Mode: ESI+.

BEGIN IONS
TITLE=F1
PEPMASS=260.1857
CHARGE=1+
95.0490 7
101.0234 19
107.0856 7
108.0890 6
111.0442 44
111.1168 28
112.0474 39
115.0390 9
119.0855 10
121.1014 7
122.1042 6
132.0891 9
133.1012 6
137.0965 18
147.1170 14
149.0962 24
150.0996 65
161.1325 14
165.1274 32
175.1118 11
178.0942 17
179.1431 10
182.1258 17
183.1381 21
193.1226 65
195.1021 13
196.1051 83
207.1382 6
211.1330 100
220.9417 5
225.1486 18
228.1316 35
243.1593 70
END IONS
C13H26NO4+; most likely C13H22O4 as [M+NH4]+. No structure assigned. RT 16.2 min.
Fragment ions: 95.0490 = C6H7O+ loss of C7H19NO3; 101.0234 = C4H5O3+ loss of C9H21NO; 107.0856 = C8H11+ loss of C5H15NO4; 111.0442 = C6H7O2+ loss of C7H19NO2; 111.1168 = C8H15+ loss of C5H11NO4; 115.0390 = C5H7O3+ loss of C8H19NO; 119.0855 = C9H11+ loss of C4H15NO4; 121.1014 = C9H13+ loss of C4H13NO4; 133.1012 = C10H13+ loss of C3H13NO4; 137.0965 = C9H13O+ loss of C4H13NO3; 147.1170 = C11H15+ loss of C2H11NO4; 149.0962 = C10H13O+ loss of C3H13NO3; 161.1325 = C12H17+ loss of CH9NO4; 165.1274 = C11H17O+ loss of C2H9NO3; 175.1118 = C12H15O+ loss of CH11NO3; 179.1431 = C12H19O+ loss of CH7NO3; 183.1381 = C11H19O2+ loss of C2H7NO2; 193.1226 = C12H17O2+ loss of CH9NO2; 207.1382 = C13H19O2+ loss of 2 H2O + NH3; 211.1330 = C12H19O3+ loss of CH7NO; 225.1486 = C13H21O3+ loss of H2O + NH3; 243.1593 = C13H23O4+ loss of NH3

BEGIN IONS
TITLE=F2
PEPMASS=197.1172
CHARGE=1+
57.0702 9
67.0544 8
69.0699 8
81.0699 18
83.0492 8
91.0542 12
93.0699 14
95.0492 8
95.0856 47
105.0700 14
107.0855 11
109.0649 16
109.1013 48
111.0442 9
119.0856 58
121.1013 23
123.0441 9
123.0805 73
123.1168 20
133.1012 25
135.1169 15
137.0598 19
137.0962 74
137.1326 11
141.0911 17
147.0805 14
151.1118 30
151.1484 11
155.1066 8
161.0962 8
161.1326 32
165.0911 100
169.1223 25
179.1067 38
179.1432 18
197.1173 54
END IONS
The ion is C11H17O3+. RT 16.2 min.
Fragment ions: 57.0702 = C4H9+ loss of C7H8O3; 67.0544 = C5H7+ loss of C6H10O3; 69.0699 = C5H9+ loss of C6H8O3; 81.0699 = C6H9+ loss of C5H8O3; 83.0492 = C5H7O+ loss of C6H10O2; 91.0542 = C7H7+ loss of C4H10O3; 93.0699 = C7H9+ loss of C4H8O3; 95.0492 = C6H7O+ loss of C5H10O2; 95.0856 = C7H11+ loss of C4H6O3; 105.0700 = C8H9+ loss of C3H8O3; 107.0855 = C8H11+ loss of C3H6O3; 109.0649 = C7H9O+ loss of C4H8O2; 109.1013 = C8H13+ loss of C3H4O3; 111.0442 = C6H7O2+ loss of C5H10O; 119.0856 = C9H11+ loss of C2H6O3; 121.1013 = C9H13+ loss of C2H4O3; 123.0441 = C7H7O2+ loss of C4H10O; 123.0805 = C8H11O+ loss of C3H6O2; 123.1168 = C9H15+ loss of C2H2O3; 133.1012 = C10H13+ loss of CH2O2 + H2O; 135.1169 = C10H15+ loss of CH2O3; 137.0598 = C8H9O2+ loss of C3H8O; 137.0962 = C9H13O+ loss of C2H4O2; 141.0911 = C8H13O2+ loss of C3H4O; 147.0805 = C10H11O+ loss of CH6O2; 151.1118 = C10H15O+ loss of CH2O2; 155.1066 = C9H15O2+ loss of C2H2O; 161.0962 = C11H13O+ loss of 2 H2O; 165.0911 = C10H13O2+ loss of CH4O; 169.1223 = C10H17O2+ loss of CO; 179.1067 = C11H15O2+ loss of H2O; 197.1173 = precursor

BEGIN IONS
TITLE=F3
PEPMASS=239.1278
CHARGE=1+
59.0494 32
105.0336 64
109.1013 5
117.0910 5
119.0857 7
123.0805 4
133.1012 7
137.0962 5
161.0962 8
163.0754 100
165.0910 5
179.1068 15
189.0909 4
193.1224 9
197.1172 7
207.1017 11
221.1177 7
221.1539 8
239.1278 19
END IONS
The ion is C13H19O4+. Class: Benzene and substituted derivatives. RT 16.2 min.
Fragment ions: 59.0494 = C3H7O+ loss of C10H12O3; 105.0336 = C7H5O+ loss of C6H14O3; 109.1013 = C8H13+ loss of C5H6O4; 117.0910 = C6H13O2+ loss of C7H6O2; 119.0857 = C9H11+ loss of C4H8O4; 123.0805 = C8H11O+ loss of C5H8O3; 133.1012 = C10H13+ loss of C3H6O4; 137.0962 = C9H13O+ loss of C4H6O3; 161.0962 = C11H13O+ loss of C2H6O3; 163.0754 = C10H11O2+ loss of C3H8O2; 165.0910 = C10H13O2+ loss of C3H6O2; 179.1068 = C11H15O2+ loss of C2H4O2; 189.0909 = C12H13O2+ loss of CH6O2; 193.1224 = C12H17O2+ loss of CH2O2; 197.1172 = C11H17O3+ loss of C2H2O; 207.1017 = C12H15O3+ loss of CH4O; 221.1177 = C13H17O3+ loss of H2O; 239.1278 = precursor

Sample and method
Source given for the study: environmental samples
Material: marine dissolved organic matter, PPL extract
Extract: PPL solid-phase extraction
Method: laboratory 24
Data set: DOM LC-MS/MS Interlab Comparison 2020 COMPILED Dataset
